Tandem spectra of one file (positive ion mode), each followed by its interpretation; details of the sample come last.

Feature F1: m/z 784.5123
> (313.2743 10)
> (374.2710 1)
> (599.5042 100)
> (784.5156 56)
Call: Composition C42H75NO10P+; not identified further. Likely class: Glycerophospholipids. RT = 5.4 min.
Peaks:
  313.2743: C19H37O3+
  599.5042: C39H67O4+
  784.5156: precursor

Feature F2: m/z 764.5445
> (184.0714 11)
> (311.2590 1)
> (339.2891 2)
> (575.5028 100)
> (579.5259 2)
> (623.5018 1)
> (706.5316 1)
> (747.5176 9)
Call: Fragments are those of a phosphatidylglycerol (or its isomer BMP). Mass fits PG 34:2, C40H75O10P, as [M+NH4]+. Sum composition; the individual chains are not resolved. RT = 5.5 min.
Peaks:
  575.5028: C37H67O4+
  747.5176: C40H76O10P+ (loss of NH3)

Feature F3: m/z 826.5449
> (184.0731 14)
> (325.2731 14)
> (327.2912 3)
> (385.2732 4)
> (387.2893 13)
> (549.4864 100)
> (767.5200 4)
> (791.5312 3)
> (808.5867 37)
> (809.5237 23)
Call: phosphatidylinositol; PI 32:1; C41H77O13P; [M+NH4]+. Only the total of carbons and double bonds is known. RT = 5.2 min.
Peaks:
  325.2731: C20H37O3+
  387.2893: C25H39O3+
  549.4864: C35H65O4+

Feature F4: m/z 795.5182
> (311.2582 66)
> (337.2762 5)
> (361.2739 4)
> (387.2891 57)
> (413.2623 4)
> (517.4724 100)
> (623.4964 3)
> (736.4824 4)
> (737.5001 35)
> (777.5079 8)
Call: Likely formula C44H75O10P ([M+H]+, ion C44H76O10P+). Likely class: Glycerophospholipids. RT = 4.7 min.
Peaks:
  311.2582: C19H35O3+
  361.2739: C23H37O3+
  387.2891: C25H39O3+
  517.4724: C31H66O3P+
  777.5079: C44H74O9P+ (loss of H2O)

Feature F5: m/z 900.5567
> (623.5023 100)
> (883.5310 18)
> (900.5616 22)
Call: Likely formula C47H79O13P ([M+NH4]+, ion C47H83NO13P+). Likely class: Glycerophospholipids. RT = 5.2 min.
Peaks:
  883.5310: C47H80O13P+ (loss of NH3)
  900.5616: precursor

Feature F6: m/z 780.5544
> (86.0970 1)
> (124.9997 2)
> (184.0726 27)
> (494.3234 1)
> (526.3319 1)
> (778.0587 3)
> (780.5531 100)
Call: PC 36:5, C44H78NO8P, [M+H]+; phosphatidylcholine by its class-specific fragments. RT = 5.6 min.
Peaks:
  124.9997: C2H6O4P+
  184.0726: C5H15NO4P+
  780.5531: precursor

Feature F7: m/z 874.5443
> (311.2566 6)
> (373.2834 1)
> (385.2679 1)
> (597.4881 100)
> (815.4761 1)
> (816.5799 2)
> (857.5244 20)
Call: Level 3: PI 36:5 | C45H77O13P | [M+NH4]+. RT = 4.8 min.
Peaks:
  311.2566: C19H35O3+

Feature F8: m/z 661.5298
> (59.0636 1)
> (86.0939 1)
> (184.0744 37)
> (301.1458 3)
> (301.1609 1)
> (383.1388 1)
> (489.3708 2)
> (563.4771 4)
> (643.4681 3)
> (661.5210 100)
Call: SM 31:1;O2, C36H73N2O6P, [M+H]+; sphingomyelin by its class-specific fragments. Only the total of carbons and double bonds is known. RT = 4.7 min.
Peaks:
  489.3708: C27H54O5P+
  661.5210: precursor

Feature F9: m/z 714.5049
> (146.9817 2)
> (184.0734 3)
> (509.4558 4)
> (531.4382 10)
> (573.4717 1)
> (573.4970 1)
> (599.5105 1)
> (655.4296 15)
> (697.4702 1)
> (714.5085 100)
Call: Likely formula C37H74NO8P ([M+Na]+, ion C37H74NNaO8P+). Likely class: Glycerophospholipids. RT = 5.5 min.
Peaks:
  146.9817: C2H5NaO4P+
  655.4296: C34H65NaO8P+ (loss of C3H9N)
  714.5085: precursor

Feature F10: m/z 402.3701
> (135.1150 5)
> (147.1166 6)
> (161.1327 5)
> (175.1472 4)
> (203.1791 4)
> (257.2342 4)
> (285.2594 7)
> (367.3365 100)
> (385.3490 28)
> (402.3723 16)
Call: Composition C27H48NO+; not identified further. Likely class: Steroids and steroid derivatives. RT = 5.3 min.
Peaks:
  147.1166: C11H15+
  161.1327: C12H17+
  175.1472: C13H19+
  203.1791: C15H23+
  367.3365: C27H43+ (loss of H2O + NH3)
  402.3723: precursor

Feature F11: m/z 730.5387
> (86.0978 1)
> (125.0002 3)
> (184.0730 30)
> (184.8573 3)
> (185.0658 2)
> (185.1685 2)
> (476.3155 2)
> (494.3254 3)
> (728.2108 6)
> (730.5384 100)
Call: Level 3: PC 32:2 | C40H76NO8P | [M+H]+. RT = 5.4 min.
Peaks:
  125.0002: C2H6O4P+
  184.0730: C5H15NO4P+
  476.3155: C24H47NO6P+
  494.3254: C24H49NO7P+
  730.5384: precursor

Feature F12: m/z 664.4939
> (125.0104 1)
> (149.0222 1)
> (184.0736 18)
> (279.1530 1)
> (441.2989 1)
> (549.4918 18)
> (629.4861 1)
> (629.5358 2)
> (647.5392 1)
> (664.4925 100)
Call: Level 3: PC 27:0 | C35H70NO8P | [M+H]+. Sum composition; the individual chains are not resolved. RT = 4.8 min.
Peaks:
  184.0736: C5H15NO4P+
  664.4925: precursor

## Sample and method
Species: Mus musculus
Genotype: wild type
Treatment: adipocyte conditioned medium, BSA
Method: QTOF positive mode
Material: macrophages
Title: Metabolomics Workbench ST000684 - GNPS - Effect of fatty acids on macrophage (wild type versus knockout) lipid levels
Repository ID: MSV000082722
